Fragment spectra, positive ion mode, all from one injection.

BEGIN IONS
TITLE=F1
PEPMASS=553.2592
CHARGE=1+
104.0210 1
277.7465 2
283.1986 1
335.1674 2
381.1748 25
420.2232 8
436.2162 8 C18H31N5NaO6+ loss of C4H7NO3
438.1972 9
464.2069 2
482.2220 42 C19H33N5NaO8+ loss of C3H5NO
482.4864 2
509.2329 3 C20H34N6NaO8+ loss of C2H4O
553.2595 100 precursor
END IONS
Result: Ion C22H38N6NaO9+, likely [M+Na]+ of C22H38N6O9; structure open. Estimated probability 0.95. RT 1.3 min.

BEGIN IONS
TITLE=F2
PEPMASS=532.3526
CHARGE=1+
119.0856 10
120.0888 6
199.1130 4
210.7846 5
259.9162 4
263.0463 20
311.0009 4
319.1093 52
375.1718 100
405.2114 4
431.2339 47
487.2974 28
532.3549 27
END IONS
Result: Unassigned. RT 5.7 min.

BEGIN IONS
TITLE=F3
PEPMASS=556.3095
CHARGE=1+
101.0710 5 C4H9N2O+
127.0866 30 C6H11N2O+
129.1022 15 C6H13N2O+
130.0499 8 C5H8NO3+
147.0764 29 C5H11N2O3+
155.0815 28 C7H11N2O2+
157.0972 9 C7H13N2O2+
211.1435 3
227.1029 8 C10H15N2O4+
244.1292 100 C10H18N3O4+
284.1247 4
301.1502 54 C12H21N4O5+
400.2191 23 C17H30N5O6+ loss of C7H12N2O2
556.3096 7 precursor
END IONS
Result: Ion C24H42N7O8+, likely [M+H]+ of C24H41N7O8; structure open. Estimated probability 0.97. RT 1.4 min.

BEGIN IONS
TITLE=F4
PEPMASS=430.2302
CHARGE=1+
86.0602 93 C4H8NO+
86.0966 9 C5H12N+
127.0867 7 C6H11N2O+
143.0816 27 C6H11N2O2+
143.1179 11 C7H15N2O+
147.0763 4 C5H11N2O3+
155.0819 4
171.0764 54 C7H11N2O3+
189.1232 6 C8H17N2O3+
242.1140 5 C10H16N3O4+ loss of C8H16N2O3
260.1241 100 C10H18N3O5+ loss of C8H14N2O2
302.1707 60 C13H24N3O5+ loss of C5H8N2O2
366.1706 5
430.2270 5 precursor
END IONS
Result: Ion C18H32N5O7+, likely [M+H]+ of C18H31N5O7; structure open. Class: Carboxylic acids and derivatives. Estimated probability 1.00. RT 1.5 min.
Candidates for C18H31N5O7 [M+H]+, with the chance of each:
CC(C)CC(NC(=O)CN)C(=O)N1CC(O)CC1C(=O)NCC(=O)NC(C)C(=O)O (in silico), p=0.08
CCC(C)C(NC(=O)CN)C(=O)N1CC(O)CC1C(=O)NCC(=O)NC(C)C(=O)O (in silico), p=0.03
other, p=0.89

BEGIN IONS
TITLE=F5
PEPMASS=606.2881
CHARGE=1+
127.0866 11 C6H11N2O+
155.0811 13 C7H11N2O2+
183.0762 9 C8H11N2O3+
187.1078 100 C8H15N2O3+
244.1290 13 C10H18N3O4+
252.1352 9 C12H18N3O3+
266.1135 68 C12H16N3O4+
335.1704 24
341.1823 32
363.1650 23
392.1929 34
420.1874 47 C19H26N5O6+ loss of C8H14N2O3
438.2343 54 C20H32N5O6+ loss of C7H8N2O3
606.2855 24 precursor
END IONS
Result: Ion C27H40N7O9+, likely [M+H]+ of C27H39N7O9; structure open. Estimated probability 0.98. RT 1.8 min.
Candidates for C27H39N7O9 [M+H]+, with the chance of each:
CC(NC(=O)C1CCCN1C(=O)CNC(=O)C1CCCN1C(=O)C1CCCN1C(=O)CNC(=O)C1CCC(=O)N1)C(=O)O (in silico), p=0.22
other, p=0.78

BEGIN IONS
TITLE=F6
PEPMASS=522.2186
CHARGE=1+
86.0601 54 C4H8NO+
120.0807 11 C8H10N+
130.0497 2
143.0816 20 C6H11N2O2+
148.0605 5 C5H10NO4+
171.0765 35 C7H11N2O3+
177.1022 10 C10H13N2O+
187.0715 2
189.0872 3
205.0818 14 C7H13N2O5+
300.1185 3
318.1293 100 C12H20N3O7+
END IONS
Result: Ion C23H32N5O9+, likely [M+H]+ of C23H31N5O9; structure open. Estimated probability 0.99. RT 1.7 min.
Candidates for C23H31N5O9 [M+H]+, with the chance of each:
NCC(=O)NC(Cc1ccccc1)C(=O)N1CC(O)CC1C(=O)NCC(=O)NC(CCC(=O)O)C(=O)O (in silico), p=0.20
other, p=0.80

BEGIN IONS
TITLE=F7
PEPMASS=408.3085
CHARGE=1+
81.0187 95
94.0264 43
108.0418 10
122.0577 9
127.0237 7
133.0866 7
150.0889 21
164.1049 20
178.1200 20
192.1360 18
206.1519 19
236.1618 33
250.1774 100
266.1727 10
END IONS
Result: Unknown. RT 5.8 min.

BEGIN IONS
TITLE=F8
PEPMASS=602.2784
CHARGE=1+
86.0602 33 C4H8NO+
129.0665 4
143.0816 24 C6H11N2O2+
143.1180 7 C7H15N2O+
171.0765 61 C7H11N2O3+
187.0709 8 C7H11N2O4+
191.0664 13 C6H11N2O5+
214.1186 6 C9H16N3O3+
242.1136 39 C10H16N3O4+
262.1049 4
357.1413 29 C14H21N4O7+
384.2255 8 C17H30N5O5+
412.2206 7
432.1726 100 C16H26N5O9+ loss of C8H14N2O2
END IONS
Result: Ion C24H40N7O11+, likely [M+H]+ of C24H39N7O11; structure open. Estimated probability 0.99. RT 1.4 min.

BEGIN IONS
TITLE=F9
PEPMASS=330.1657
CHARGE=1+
84.0445 22 C4H6NO+
86.0965 62 C5H12N+
88.0393 13 C3H6NO2+
106.0499 100 C3H8NO3+
129.0658 7 C5H9N2O2+
141.0658 8 C6H9N2O2+ loss of C8H15NO4
197.1284 68 C10H17N2O2+ loss of C4H7NO4
201.1228 3
225.1237 11 C11H17N2O3+ loss of C3H7NO3
312.1555 14 C14H22N3O5+ loss of H2O
END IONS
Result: The ion is C14H24N3O6+. Estimated probability 1.00. RT 1.3 min.
Candidates, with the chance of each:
Glu-Leu-Ser, CC(C)CC(NC(=O)C(N)CCC(=O)O)C(=O)NC(CO)C(=O)O as [M+H-H2O]+, p=0.12
CC(C)CC(NC(=O)C1CCC(=O)N1)C(=O)NC(CO)C(=O)O as [M+H]+ (in silico), p=0.07
Glu-Ile-Ser, CCC(C)C(NC(=O)C(N)CCC(=O)O)C(=O)NC(CO)C(=O)O as [M+H-H2O]+, p=0.04
other, p=0.77

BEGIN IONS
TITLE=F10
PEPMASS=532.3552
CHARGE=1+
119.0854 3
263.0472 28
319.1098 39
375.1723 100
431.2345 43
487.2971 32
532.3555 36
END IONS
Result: Unknown. RT 5.6 min.

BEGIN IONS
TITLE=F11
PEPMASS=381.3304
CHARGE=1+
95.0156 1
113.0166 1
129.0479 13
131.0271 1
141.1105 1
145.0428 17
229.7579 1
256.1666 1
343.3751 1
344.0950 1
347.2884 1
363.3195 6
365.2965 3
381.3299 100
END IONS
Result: Unknown. RT 5.4 min.

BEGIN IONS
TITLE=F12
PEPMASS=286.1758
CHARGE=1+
86.0965 8 C5H12N+
127.0866 100 C6H11N2O+ loss of C7H13NO3
128.0708 2
132.1015 2
155.0816 58 C7H11N2O2+ loss of C6H13NO2
229.1547 23 C11H21N2O3+ loss of C2H3NO
240.1712 3
269.1479 5
286.1759 13 precursor
END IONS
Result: Ion C13H24N3O4+, likely [M+H]+ of C13H23N3O4; structure open. Class: Polypeptides. Estimated probability 0.99. RT 1.3 min.
Candidates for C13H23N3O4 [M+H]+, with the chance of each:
Gly-Pro-Leu, CC(C)CC(NC(=O)C1CCCN1C(=O)CN)C(=O)O, p=0.23
Gly-Pro-Ile, CCC(C)C(NC(=O)C1CCCN1C(=O)CN)C(=O)O, p=0.19
other, p=0.58

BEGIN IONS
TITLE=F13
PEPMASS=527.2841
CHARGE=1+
86.0602 12 C4H8NO+
86.0966 3
127.0866 7 C6H11N2O+
143.0815 8 C6H11N2O2+
143.1179 6 C7H15N2O+
155.0815 10 C7H11N2O2+
171.0765 16 C7H11N2O3+
187.1077 100 C8H15N2O3+
189.0864 3
244.1292 15 C10H18N3O4+
268.1287 3
357.1770 81 C15H25N4O6+ loss of C8H14N2O2
END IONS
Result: Ion C23H39N6O8+, likely [M+H]+ of C23H38N6O8; structure open. Estimated probability 0.98. RT 1.6 min.
Candidates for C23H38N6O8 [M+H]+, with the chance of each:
CC(C)CC(NC(=O)CN)C(=O)N1CC(O)CC1C(=O)NCC(=O)N1CCCC1C(=O)NC(C)C(=O)O (in silico), p=0.08
CCC(C)C(NC(=O)CN)C(=O)N1CC(O)CC1C(=O)NCC(=O)N1CCCC1C(=O)NC(C)C(=O)O (in silico), p=0.04
other, p=0.88

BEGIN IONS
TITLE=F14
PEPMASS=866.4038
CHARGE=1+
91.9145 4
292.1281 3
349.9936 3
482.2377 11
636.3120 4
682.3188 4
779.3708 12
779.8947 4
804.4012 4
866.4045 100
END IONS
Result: No annotation. RT 2.6 min.

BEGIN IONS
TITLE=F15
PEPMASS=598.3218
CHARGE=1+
86.0602 9 C4H8NO+
86.0965 8 C5H12N+
127.0868 9 C6H11N2O+
143.0817 6 C6H11N2O2+
155.0814 14 C7H11N2O2+
171.0766 16 C7H11N2O3+
171.1126 12 C8H15N2O2+
187.1077 100 C8H15N2O3+
244.1291 15 C10H18N3O4+
339.1663 2
357.1772 79 C15H25N4O6+
412.2234 3
428.2155 6
598.3188 18 precursor
END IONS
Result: Ion C26H44N7O9+, likely [M+H]+ of C26H43N7O9; structure open. Class: Polypeptides. Estimated probability 0.91. RT 1.4 min.

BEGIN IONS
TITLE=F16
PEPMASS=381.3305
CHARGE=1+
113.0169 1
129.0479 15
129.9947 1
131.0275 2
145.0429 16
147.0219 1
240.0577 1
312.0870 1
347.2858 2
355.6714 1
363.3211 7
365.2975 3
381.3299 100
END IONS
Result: No annotation. RT 5.5 min.

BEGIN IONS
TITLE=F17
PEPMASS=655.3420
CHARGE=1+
127.0866 51 C6H11N2O+
141.1022 16 C7H13N2O+
143.1180 16 C7H15N2O+
155.0815 52 C7H11N2O2+
169.0971 28 C8H13N2O2+
224.1032 28 C10H14N3O3+
226.1187 21 C10H16N3O3+
242.1138 19 C10H16N3O4+
244.1292 58 C10H18N3O4+
260.1239 22 C10H18N3O5+
301.1505 29
357.1773 34
485.2355 57 C20H33N6O8+ loss of C8H14N2O2
655.3416 100 precursor
END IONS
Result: Ion C28H47N8O10+, likely [M+H]+ of C28H46N8O10; structure open. Estimated probability 0.93. RT 1.6 min.

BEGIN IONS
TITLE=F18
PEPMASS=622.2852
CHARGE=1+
165.1025 39 C9H13N2O+
171.0756 7 C7H11N2O3+
187.1076 100 C8H15N2O3+
211.1080 11 C10H15N2O3+
244.1291 8 C10H18N3O4+
250.1183 7 C12H16N3O3+
266.1138 20
333.1556 26
357.1770 31
379.1620 24 C17H23N4O6+
408.1866 30
436.1823 33 C19H26N5O7+ loss of C8H14N2O3
454.2294 50 C20H32N5O7+ loss of C7H8N2O3
622.2901 40 precursor
END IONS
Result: Ion C27H40N7O10+, likely [M+H]+ of C27H39N7O10; structure open. Estimated probability 0.95. RT 1.5 min.
Candidates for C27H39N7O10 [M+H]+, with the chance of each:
CC(NC(=O)C1CCCN1C(=O)CNC(=O)C1CC(O)CN1C(=O)C1CCCN1C(=O)CNC(=O)C1CCC(=O)N1)C(=O)O (in silico), p=0.15
other, p=0.85

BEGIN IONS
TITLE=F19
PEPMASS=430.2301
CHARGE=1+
86.0602 57 C4H8NO+
86.0965 6 C5H12N+
143.0816 16 C6H11N2O2+
143.1180 10 C7H15N2O+
147.0766 5 C5H11N2O3+
171.0764 30 C7H11N2O3+
189.0869 3
260.1241 100 C10H18N3O5+ loss of C8H14N2O2
END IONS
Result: Ion C18H32N5O7+, likely [M+H]+ of C18H31N5O7; structure open. Estimated probability 1.00. RT 1.3 min.
Candidates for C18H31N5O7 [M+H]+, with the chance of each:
CC(C)CC(NC(=O)CN)C(=O)N1CC(O)CC1C(=O)NCC(=O)NC(C)C(=O)O (in silico), p=0.08
CCC(C)C(NC(=O)CN)C(=O)N1CC(O)CC1C(=O)NCC(=O)NC(C)C(=O)O (in silico), p=0.03
other, p=0.89

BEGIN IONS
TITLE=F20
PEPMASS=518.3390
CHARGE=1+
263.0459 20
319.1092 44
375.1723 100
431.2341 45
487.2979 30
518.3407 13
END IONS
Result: No confident match or formula. RT 5.7 min.

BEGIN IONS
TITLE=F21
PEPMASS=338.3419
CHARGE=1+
81.0702 31 C6H9+
83.0857 54 C6H11+
95.0856 47 C7H11+
97.1013 53 C7H13+
107.0858 16 C8H11+
109.1012 22 C8H13+
111.1171 26 C8H15+
114.0914 21 C6H12NO+
121.1012 23 C9H13+
135.1169 32 C10H15+
149.1327 19 C11H17+ loss of C11H27NO
303.3038 27 C22H39+ loss of H2O + NH3
321.3156 33 C22H41O+ loss of NH3
338.3417 100 precursor
END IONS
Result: The ion is C22H44NO+. Class: Fatty Acyls. Estimated probability 1.00. RT 5.6 min.

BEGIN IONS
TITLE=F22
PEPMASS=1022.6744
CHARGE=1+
84.0448 11 C4H6NO+
86.0966 100 C5H12N+
185.1653 9 C10H21N2O+
199.1818 33
201.1233 11 C9H17N2O3+
227.1762 25 C12H23N2O2+
240.2331 8 C15H30NO+
328.1870 12
338.2326 8
352.2482 9
370.2579 11
469.3278 7
671.4336 9
734.5658 8
END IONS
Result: Ion C52H92N7O13+, likely [M+H]+ of C52H91N7O13; structure open. Class: Peptidomimetics. Estimated probability 0.95. RT 5.8 min.
Candidates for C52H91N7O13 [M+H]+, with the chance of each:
CC(C)CCCCCCCCCC1CC(=O)NC(CCC(=O)O)C(=O)NC(CC(C)C)C(=O)NC(CC(C)C)C(=O)NC(C(C)C)C(=O)NC(CC(=O)O)C(=O)NC(CC(C)C)C(=O)NC(C(C)C)C(=O)O1, p=0.30
CCC(C)CCCCCCCCC1CC(=O)NC(CCC(=O)O)C(=O)NC(CC(C)C)C(=O)NC(CC(C)C)C(=O)NC(C(C)C)C(=O)NC(CC(=O)O)C(=O)NC(CC(C)C)C(=O)NC(C(C)C)C(=O)O1, p=0.06
CCCCCCCCCCCCCC1OC(=O)C(CC(C)C)NC(=O)C(CC(C)C)NC(=O)C(CC(=O)O)NC(=O)C(C(C)C)NC(=O)C(CC(C)C)NC(=O)C(C(C)C)NC(=O)C(CCC(=O)O)NC1=O, p=0.05
CCC(C)C1NC(=O)C(CC(C)C)NC(=O)C(CC(=O)O)NC(=O)C(C(C)C)NC(=O)C(CC(C)C)NC(=O)C(CC(C)C)NC(=O)C(CCC(=O)O)NC(=O)CC(CCCCCCCCC(C)C)OC1=O, p=0.04
other, p=0.55

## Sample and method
Organism: Bacillus amyloliquefaciens
Acquired on: Q Exactive
Preparation in this study: Agar sections of colonies extracted; UHPLC C18 (Kinetex 50x2 mm) with water/acetonitrile formic acid gradient; Q Exactive positive mode DDA MS/MS.
Run details: strain: FZB42; medium: King's B agar; treatment: monoculture; time: 24 h; genotype: wild type
Study: PCL1606-amyloliquefaciens defin
Tags: bacterial interactions
Repository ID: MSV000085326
